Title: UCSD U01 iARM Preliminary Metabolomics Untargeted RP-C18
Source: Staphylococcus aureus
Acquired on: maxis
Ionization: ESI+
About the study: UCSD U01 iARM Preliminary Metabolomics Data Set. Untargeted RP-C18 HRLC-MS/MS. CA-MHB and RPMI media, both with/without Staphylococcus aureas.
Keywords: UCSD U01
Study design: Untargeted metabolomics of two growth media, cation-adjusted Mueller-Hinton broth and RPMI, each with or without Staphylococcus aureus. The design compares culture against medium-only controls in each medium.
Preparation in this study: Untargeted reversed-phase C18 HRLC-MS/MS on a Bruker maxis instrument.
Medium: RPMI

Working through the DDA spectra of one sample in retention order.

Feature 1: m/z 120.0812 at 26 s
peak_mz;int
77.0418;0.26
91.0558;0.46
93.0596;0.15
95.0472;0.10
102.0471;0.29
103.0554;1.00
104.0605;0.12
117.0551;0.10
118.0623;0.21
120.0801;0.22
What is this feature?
Ion formula C8H10N+; adduct and structure open. Confidence 1.00.
Assigned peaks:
120.0801 C8H10N+ (precursor)
103.0554 C8H7+ (NH3 lost)
91.0558 C7H7+ (CH3N lost)

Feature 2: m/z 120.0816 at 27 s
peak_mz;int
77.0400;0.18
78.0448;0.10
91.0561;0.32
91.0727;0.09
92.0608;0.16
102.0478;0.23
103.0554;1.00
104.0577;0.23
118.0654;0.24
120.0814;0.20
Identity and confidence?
Ion formula C8H10N+; adduct and structure open. Confidence 0.92.
Assigned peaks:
120.0814 C8H10N+ (precursor)
103.0554 C8H7+ (NH3 lost)
91.0561 C7H7+ (CH3N lost)
77.0400 C6H5+ (C2H5N lost)

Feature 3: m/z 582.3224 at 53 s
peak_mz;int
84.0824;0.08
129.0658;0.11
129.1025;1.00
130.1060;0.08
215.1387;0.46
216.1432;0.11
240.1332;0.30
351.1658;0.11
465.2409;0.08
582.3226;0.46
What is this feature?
C26H44N7O8+; most likely C26H43N7O8 as [M+H]+. No structure assigned. Likely class: Polypeptides. Confidence 0.95.
Assigned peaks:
582.3226 C26H44N7O8+ (precursor)
465.2409 C22H33N4O7+ (C4H11N3O lost)
215.1387 C10H19N2O3+
129.1025 C6H13N2O+
129.0658 C5H9N2O2+
84.0824 C5H10N+

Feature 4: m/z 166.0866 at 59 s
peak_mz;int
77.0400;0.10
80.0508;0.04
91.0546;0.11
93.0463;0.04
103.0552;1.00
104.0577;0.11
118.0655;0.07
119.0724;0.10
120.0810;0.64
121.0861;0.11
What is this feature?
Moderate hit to Phenylalanine, NC(Cc1ccccc1)C(=O)O; C9H11NO2 as [M+H]+. The formula is firmer than the structure. Compound class: Organic acids and derivatives / Carboxylic acids and derivatives.
Assigned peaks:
120.0810 C8H10N+ (CH2O2 lost)
118.0655 C8H8N+ (CH4O2 lost)
103.0552 C8H7+ (CH5NO2 lost)
91.0546 C7H7+ (C2H5NO2 lost)
77.0400 C6H5+ (C3H7NO2 lost)

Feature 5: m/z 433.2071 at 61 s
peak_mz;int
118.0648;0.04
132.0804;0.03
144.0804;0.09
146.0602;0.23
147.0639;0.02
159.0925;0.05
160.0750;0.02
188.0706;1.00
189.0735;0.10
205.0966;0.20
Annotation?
C21H29N4O6+; most likely C21H28N4O6 as [M+H]+. No structure assigned. Confidence 0.98.
Assigned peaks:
205.0966 C11H13N2O2+
188.0706 C11H10NO2+
159.0925 C10H11N2+
146.0602 C9H8NO+
144.0804 C10H10N+

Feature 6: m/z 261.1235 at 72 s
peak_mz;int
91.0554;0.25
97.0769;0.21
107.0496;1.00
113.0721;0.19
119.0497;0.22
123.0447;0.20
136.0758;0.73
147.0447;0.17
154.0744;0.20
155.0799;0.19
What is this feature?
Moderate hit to cyclo(tyrosyl-prolyl), O=C1NC(Cc2ccc(O)cc2)C(=O)N2CCCC12; C14H16N2O3 as [M+H]+. The formula is firmer than the structure. (Organic acids and derivatives > Carboxylic acids and derivatives).
Assigned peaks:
147.0447 C9H7O2+ (C5H10N2O lost)
136.0758 C8H10NO+ (C6H7NO2 lost)
119.0497 C8H7O+ (C6H10N2O2 lost)
113.0721 C5H9N2O+ (C9H8O2 lost)
107.0496 C7H7O+ (C7H10N2O2 lost)
91.0554 C7H7+ (C7H10N2O3 lost)

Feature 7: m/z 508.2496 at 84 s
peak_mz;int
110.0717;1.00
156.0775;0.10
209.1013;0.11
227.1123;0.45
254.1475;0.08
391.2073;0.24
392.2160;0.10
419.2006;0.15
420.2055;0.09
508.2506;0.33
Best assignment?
C22H34N7O7+; most likely C22H33N7O7 as [M+H]+. No structure assigned. Likely class: Polypeptides. Confidence 0.90.
Assigned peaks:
508.2506 C22H34N7O7+ (precursor)
419.2006 C19H27N6O5+ (C3H7NO2 lost)
254.1475 C7H20N5O5+
156.0775 C6H10N3O2+
110.0717 C5H8N3+
Chance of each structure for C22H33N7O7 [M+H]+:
CC(C)CC(NC(=O)CNC(=O)C1CCC(=O)N1)C(=O)NC(Cc1cnc[nH]1)C(=O)NC(C)C(=O)O (in silico): 7%
CCC(C)C(NC(=O)CNC(=O)C1CCC(=O)N1)C(=O)NC(Cc1cnc[nH]1)C(=O)NC(C)C(=O)O (in silico): 5%
not listed: 88%

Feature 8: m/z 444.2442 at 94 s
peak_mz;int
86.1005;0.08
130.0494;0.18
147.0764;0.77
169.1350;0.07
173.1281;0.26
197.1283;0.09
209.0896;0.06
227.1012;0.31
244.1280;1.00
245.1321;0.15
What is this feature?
C19H34N5O7+; most likely C19H33N5O7 as [M+H]+. No structure assigned. Confidence 0.94.
Assigned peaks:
209.0896 C5H13N4O5+
197.1283 C10H17N2O2+
173.1281 C8H17N2O2+
169.1350 C9H17N2O+
147.0764 C5H11N2O3+
130.0494 C5H8NO3+
Chance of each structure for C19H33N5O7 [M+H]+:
CCC(C)C(NC(=O)C(N)CO)C(=O)N1CCCC1C(=O)NC(CCC(N)=O)C(=O)O (in silico): 13%
CC(C)CC(NC(=O)C(N)CO)C(=O)N1CCCC1C(=O)NC(CCC(N)=O)C(=O)O (in silico): 6%
not listed: 81%

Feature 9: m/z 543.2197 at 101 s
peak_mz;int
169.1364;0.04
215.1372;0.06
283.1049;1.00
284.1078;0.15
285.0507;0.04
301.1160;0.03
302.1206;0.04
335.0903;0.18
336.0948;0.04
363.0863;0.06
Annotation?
Ion formula C28H32N4NaO6+; adduct and structure open. Likely class: Carboxylic acids and derivatives. Confidence 0.98.
Assigned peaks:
215.1372 C8H20N2NaO3+

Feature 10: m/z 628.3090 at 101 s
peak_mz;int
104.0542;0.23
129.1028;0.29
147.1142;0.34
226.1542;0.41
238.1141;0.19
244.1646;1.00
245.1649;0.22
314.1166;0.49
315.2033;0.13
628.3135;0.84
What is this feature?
C27H46N7O8S+; most likely C27H45N7O8S as [M+H]+. No structure assigned. Likely class: Polypeptides. Confidence 0.91.
Assigned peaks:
628.3135 C27H46N7O8S+ (precursor)
245.1649 C15H21N2O+
244.1646 C11H22N3O3+
147.1142 C6H15N2O2+
129.1028 C6H13N2O+
104.0542 C4H10NS+
Chance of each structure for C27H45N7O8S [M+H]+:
CSCCC(NC(=O)C(C)NC(=O)C1CCC(=O)N1)C(=O)NC(C)C(=O)N1CCCC1C(=O)NC(CCCCN)C(=O)O (in silico): 20%
not listed: 80%

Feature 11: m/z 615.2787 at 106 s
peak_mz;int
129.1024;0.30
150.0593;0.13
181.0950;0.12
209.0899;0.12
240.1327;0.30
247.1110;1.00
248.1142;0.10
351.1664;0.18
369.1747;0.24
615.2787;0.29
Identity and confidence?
C26H43N6O9S+; most likely C26H42N6O9S as [M+H]+. No structure assigned. Likely class: Polypeptides. Confidence 0.93.
Assigned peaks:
615.2787 C26H43N6O9S+ (precursor)
209.0899 C5H13N4O5+
181.0950 C4H13N4O4+
150.0593 C5H12NO2S+
129.1024 C6H13N2O+
Chance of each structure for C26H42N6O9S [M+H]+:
CSCCC(NC(=O)C1CCCN1C(=O)C(CCC(=O)O)NC(=O)C(CCCCN)NC(=O)C1CCC(=O)N1)C(=O)O (in silico): 23%
not listed: 77%

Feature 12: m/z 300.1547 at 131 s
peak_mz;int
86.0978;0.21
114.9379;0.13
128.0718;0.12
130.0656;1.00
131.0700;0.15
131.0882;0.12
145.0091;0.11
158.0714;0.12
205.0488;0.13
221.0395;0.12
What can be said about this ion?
Unknown.

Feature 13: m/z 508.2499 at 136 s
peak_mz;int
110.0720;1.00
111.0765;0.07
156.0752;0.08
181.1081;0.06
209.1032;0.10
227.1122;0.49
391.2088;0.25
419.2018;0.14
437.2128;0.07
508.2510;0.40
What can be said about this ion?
C22H34N7O7+; most likely C22H33N7O7 as [M+H]+. No structure assigned. Likely class: Polypeptides. Confidence 0.91.
Assigned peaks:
508.2510 C22H34N7O7+ (precursor)
437.2128 C19H29N6O6+ (C3H5NO lost)
419.2018 C19H27N6O5+ (C3H7NO2 lost)
391.2088 C18H27N6O4+ (C4H7NO3 lost)
110.0720 C5H8N3+
Chance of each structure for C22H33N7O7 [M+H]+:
CCC(C)C(NC(=O)CNC(=O)C1CCC(=O)N1)C(=O)NC(Cc1cnc[nH]1)C(=O)NC(C)C(=O)O (in silico): 21%
not listed: 79%

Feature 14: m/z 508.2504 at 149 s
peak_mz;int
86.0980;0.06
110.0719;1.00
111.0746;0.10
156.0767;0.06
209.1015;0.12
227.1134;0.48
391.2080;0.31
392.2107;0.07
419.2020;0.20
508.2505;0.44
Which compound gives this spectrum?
C22H34N7O7+; most likely C22H33N7O7 as [M+H]+. No structure assigned. Likely class: Polypeptides. Confidence 0.92.
Assigned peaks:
508.2505 C22H34N7O7+ (precursor)
419.2020 C19H27N6O5+ (C3H7NO2 lost)
391.2080 C18H27N6O4+ (C4H7NO3 lost)
156.0767 C6H10N3O2+
110.0719 C5H8N3+
86.0980 C5H12N+
Chance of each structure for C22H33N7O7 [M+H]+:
CCC(C)C(NC(=O)CNC(=O)C1CCC(=O)N1)C(=O)NC(Cc1cnc[nH]1)C(=O)NC(C)C(=O)O (in silico): 21%
not listed: 79%

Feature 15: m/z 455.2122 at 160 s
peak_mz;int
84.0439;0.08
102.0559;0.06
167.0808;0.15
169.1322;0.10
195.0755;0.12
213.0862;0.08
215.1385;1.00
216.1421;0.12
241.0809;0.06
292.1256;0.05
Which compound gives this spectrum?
C20H31N4O8+; most likely C20H30N4O8 as [M+H]+. No structure assigned. Likely class: Polypeptides. Confidence 0.95.
Assigned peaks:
215.1385 C10H19N2O3+
195.0755 C9H11N2O3+
169.1322 C9H17N2O+
167.0808 C8H11N2O2+
102.0559 C4H8NO2+
84.0439 C4H6NO+
Chance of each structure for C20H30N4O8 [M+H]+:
CC(C)C(NC(=O)C1CCCN1C(=O)C(CCC(=O)O)NC(=O)C1CCC(=O)N1)C(=O)O (in silico): 22%
not listed: 78%

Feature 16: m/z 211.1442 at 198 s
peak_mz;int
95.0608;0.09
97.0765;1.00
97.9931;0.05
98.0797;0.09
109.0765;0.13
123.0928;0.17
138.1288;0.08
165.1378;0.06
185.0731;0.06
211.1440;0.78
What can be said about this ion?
C11H19N2O2+; most likely C11H18N2O2 as [M+H]+. No structure assigned. Confidence 0.91.
Assigned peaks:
165.1378 C10H17N2+ (CH2O2 lost)
138.1288 C9H16N+ (C2H3NO2 lost)
123.0928 C7H11N2+ (C4H8O2 lost)
109.0765 C6H9N2+ (C5H10O2 lost)
97.0765 C5H9N2+ (C6H10O2 lost)
95.0608 C5H7N2+ (C6H12O2 lost)

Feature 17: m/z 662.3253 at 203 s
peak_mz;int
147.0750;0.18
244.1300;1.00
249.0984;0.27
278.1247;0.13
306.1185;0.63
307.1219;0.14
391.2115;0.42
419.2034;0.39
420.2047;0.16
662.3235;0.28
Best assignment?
C29H44N9O9+; most likely C29H43N9O9 as [M+H]+. No structure assigned. Likely class: Polypeptides. Confidence 0.92.
Chance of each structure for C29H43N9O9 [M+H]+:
CC(C)CC(NC(=O)CNC(=O)C(Cc1cnc[nH]1)NC(=O)C1CCC(=O)N1)C(=O)N1CCCC1C(=O)NC(CCC(N)=O)C(=O)O (in silico): 12%
CCC(C)C(NC(=O)CNC(=O)C(Cc1cnc[nH]1)NC(=O)C1CCC(=O)N1)C(=O)N1CCCC1C(=O)NC(CCC(N)=O)C(=O)O (in silico): 9%
not listed: 79%

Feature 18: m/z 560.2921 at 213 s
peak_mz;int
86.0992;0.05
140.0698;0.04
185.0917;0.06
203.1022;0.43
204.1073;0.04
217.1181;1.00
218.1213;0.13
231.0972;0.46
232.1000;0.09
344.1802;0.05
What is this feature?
C24H42N5O10+; most likely C24H41N5O10 as [M+H]+. No structure assigned. Likely class: Polypeptides. Confidence 0.98.
Assigned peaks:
231.0972 C9H15N2O5+
217.1181 C9H17N2O4+
203.1022 C8H15N2O4+
185.0917 C8H13N2O3+
Chance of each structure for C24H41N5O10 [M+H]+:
CCC(C)C(NC(=O)C(CCC(=O)O)NC(=O)C(N)C(C)O)C(=O)N1CCCC1C(=O)NC(C(=O)O)C(C)O (in silico): 12%
CC(C)CC(NC(=O)C(CCC(=O)O)NC(=O)C(N)C(C)O)C(=O)N1CCCC1C(=O)NC(C(=O)O)C(C)O (in silico): 7%
not listed: 81%

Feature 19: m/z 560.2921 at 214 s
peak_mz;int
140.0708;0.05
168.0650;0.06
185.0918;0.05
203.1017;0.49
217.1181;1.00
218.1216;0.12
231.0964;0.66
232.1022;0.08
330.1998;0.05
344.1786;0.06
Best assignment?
C24H42N5O10+; most likely C24H41N5O10 as [M+H]+. No structure assigned. Likely class: Polypeptides. Confidence 0.98.
Assigned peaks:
344.1786 C10H26N5O8+
217.1181 C9H17N2O4+
185.0918 C8H13N2O3+
168.0650 C8H10NO3+
140.0708 C7H10NO2+
Chance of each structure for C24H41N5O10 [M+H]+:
CCC(C)C(NC(=O)C(CCC(=O)O)NC(=O)C(N)C(C)O)C(=O)N1CCCC1C(=O)NC(C(=O)O)C(C)O (in silico): 12%
CC(C)CC(NC(=O)C(CCC(=O)O)NC(=O)C(N)C(C)O)C(=O)N1CCCC1C(=O)NC(C(=O)O)C(C)O (in silico): 7%
not listed: 81%

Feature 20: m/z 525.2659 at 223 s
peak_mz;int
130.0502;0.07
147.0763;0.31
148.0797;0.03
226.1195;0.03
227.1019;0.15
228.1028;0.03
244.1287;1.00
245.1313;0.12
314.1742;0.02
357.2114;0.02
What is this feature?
Ion formula C23H37N6O8+; adduct and structure open. Likely class: Polypeptides. Confidence 0.93.
Assigned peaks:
147.0763 C5H11N2O3+
130.0502 C5H8NO3+
